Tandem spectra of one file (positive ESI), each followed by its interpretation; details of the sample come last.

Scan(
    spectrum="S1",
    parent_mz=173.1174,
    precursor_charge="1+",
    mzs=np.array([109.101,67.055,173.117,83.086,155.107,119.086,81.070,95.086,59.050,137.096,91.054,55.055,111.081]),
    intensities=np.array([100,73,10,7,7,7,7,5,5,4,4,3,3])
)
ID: Composition C9H17O3+; not identified further. May be an in-source fragment. (p = 1.00). Elutes at 522 s.
Peak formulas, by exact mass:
- m/z 173.117 precursor
- m/z 155.107 C9H15O2+
- m/z 137.096 C9H13O+
- m/z 119.086 C9H11+
- m/z 109.101 C8H13+
- m/z 95.086 C7H11+
- m/z 83.086 C6H11+
- m/z 81.070 C6H9+
- m/z 67.055 C5H7+
- m/z 59.050 C3H7O+

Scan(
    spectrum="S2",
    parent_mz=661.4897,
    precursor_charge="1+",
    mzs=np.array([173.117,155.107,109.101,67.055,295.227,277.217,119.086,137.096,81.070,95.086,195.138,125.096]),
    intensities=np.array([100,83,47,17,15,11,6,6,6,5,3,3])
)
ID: Composition C36H69O10+; not identified further. (p = 0.92). Elutes at 518 s.
Peak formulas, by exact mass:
- m/z 295.227 C18H31O3+
- m/z 277.217 C18H29O2+
- m/z 173.117 C9H17O3+
- m/z 155.107 C9H15O2+
- m/z 137.096 C9H13O+
- m/z 119.086 C9H11+
- m/z 109.101 C8H13+
- m/z 95.086 C7H11+
- m/z 81.070 C6H9+
- m/z 67.055 C5H7+

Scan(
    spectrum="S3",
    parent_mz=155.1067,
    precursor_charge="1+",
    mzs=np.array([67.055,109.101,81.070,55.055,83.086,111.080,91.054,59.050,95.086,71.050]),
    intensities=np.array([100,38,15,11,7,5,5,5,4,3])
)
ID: Composition C9H15O2+; not identified further. (p = 1.00). Elutes at 520 s.
Peak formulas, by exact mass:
- m/z 111.080 C7H11O+
- m/z 109.101 C8H13+
- m/z 91.054 C7H7+
- m/z 83.086 C6H11+
- m/z 81.070 C6H9+
- m/z 67.055 C5H7+
- m/z 59.050 C3H7O+
- m/z 55.055 C4H7+

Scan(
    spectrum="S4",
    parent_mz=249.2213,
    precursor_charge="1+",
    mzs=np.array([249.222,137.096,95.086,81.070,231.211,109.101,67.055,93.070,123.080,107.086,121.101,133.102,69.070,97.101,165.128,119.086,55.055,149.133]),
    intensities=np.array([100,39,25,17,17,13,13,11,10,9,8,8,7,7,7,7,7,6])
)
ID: Composition C17H29O+; not identified further. (p = 1.00). Elutes at 519 s.
Peak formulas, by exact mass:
- m/z 249.222 precursor
- m/z 231.211 C17H27+
- m/z 165.128 C11H17O+
- m/z 149.133 C11H17+
- m/z 137.096 C9H13O+
- m/z 133.102 C10H13+
- m/z 123.080 C8H11O+
- m/z 119.086 C9H11+
- m/z 109.101 C8H13+
- m/z 107.086 C8H11+
- m/z 97.101 C7H13+
- m/z 95.086 C7H11+
- m/z 93.070 C7H9+
- m/z 81.070 C6H9+
- m/z 69.070 C5H9+
- m/z 67.055 C5H7+
- m/z 55.055 C4H7+

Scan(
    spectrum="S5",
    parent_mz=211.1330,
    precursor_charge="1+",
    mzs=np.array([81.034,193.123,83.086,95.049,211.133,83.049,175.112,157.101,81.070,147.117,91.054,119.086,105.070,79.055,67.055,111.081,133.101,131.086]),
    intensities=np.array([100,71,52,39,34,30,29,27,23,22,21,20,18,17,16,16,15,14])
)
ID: Composition C12H19O3+; not identified further. (p = 1.00). Elutes at 522 s.
Peak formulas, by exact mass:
- m/z 211.133 precursor
- m/z 193.123 C12H17O2+
- m/z 175.112 C12H15O+
- m/z 157.101 C12H13+
- m/z 147.117 C11H15+
- m/z 133.101 C10H13+
- m/z 131.086 C10H11+
- m/z 119.086 C9H11+
- m/z 111.081 C7H11O+
- m/z 105.070 C8H9+
- m/z 95.049 C6H7O+
- m/z 91.054 C7H7+
- m/z 83.086 C6H11+
- m/z 83.049 C5H7O+
- m/z 81.070 C6H9+
- m/z 81.034 C5H5O+
- m/z 79.055 C6H7+
- m/z 67.055 C5H7+

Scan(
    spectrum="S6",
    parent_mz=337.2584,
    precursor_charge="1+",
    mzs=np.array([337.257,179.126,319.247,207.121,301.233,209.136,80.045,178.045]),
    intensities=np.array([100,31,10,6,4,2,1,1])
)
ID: No annotation. Elutes at 520 s.

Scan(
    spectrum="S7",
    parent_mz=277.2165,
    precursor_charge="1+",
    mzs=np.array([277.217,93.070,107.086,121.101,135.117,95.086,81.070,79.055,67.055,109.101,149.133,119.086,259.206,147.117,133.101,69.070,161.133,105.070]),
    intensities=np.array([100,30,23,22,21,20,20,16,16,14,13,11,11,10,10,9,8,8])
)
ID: Composition C18H29O2+; not identified further. (p = 1.00). Elutes at 522 s.
Peak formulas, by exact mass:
- m/z 277.217 precursor
- m/z 259.206 C18H27O+
- m/z 161.133 C12H17+
- m/z 149.133 C11H17+
- m/z 147.117 C11H15+
- m/z 135.117 C10H15+
- m/z 133.101 C10H13+
- m/z 119.086 C9H11+
- m/z 109.101 C8H13+
- m/z 107.086 C8H11+
- m/z 105.070 C8H9+
- m/z 95.086 C7H11+
- m/z 93.070 C7H9+
- m/z 81.070 C6H9+
- m/z 79.055 C6H7+
- m/z 69.070 C5H9+
- m/z 67.055 C5H7+

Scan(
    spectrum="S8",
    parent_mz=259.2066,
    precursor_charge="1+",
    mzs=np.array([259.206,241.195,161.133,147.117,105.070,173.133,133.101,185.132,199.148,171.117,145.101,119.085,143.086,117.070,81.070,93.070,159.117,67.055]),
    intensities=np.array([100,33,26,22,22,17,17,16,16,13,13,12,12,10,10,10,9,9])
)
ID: Composition C18H27O+; not identified further. (p = 1.00). Elutes at 520 s.
Peak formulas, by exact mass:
- m/z 259.206 precursor
- m/z 241.195 C18H25+
- m/z 199.148 C15H19+
- m/z 185.132 C14H17+
- m/z 173.133 C13H17+
- m/z 171.117 C13H15+
- m/z 161.133 C12H17+
- m/z 159.117 C12H15+
- m/z 147.117 C11H15+
- m/z 145.101 C11H13+
- m/z 143.086 C11H11+
- m/z 133.101 C10H13+
- m/z 119.085 C9H11+
- m/z 117.070 C9H9+
- m/z 105.070 C8H9+
- m/z 93.070 C7H9+
- m/z 81.070 C6H9+
- m/z 67.055 C5H7+

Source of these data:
Mass spectrometer: Q Exactive
Study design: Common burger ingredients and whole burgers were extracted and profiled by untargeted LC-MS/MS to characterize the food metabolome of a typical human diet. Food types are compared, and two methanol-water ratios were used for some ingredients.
This injection: method: reverse phase C18, positive ESI, Q Exactive; extract: methanol-water 1:1; material: Tomato
Data set: Burger ingredients common human diet
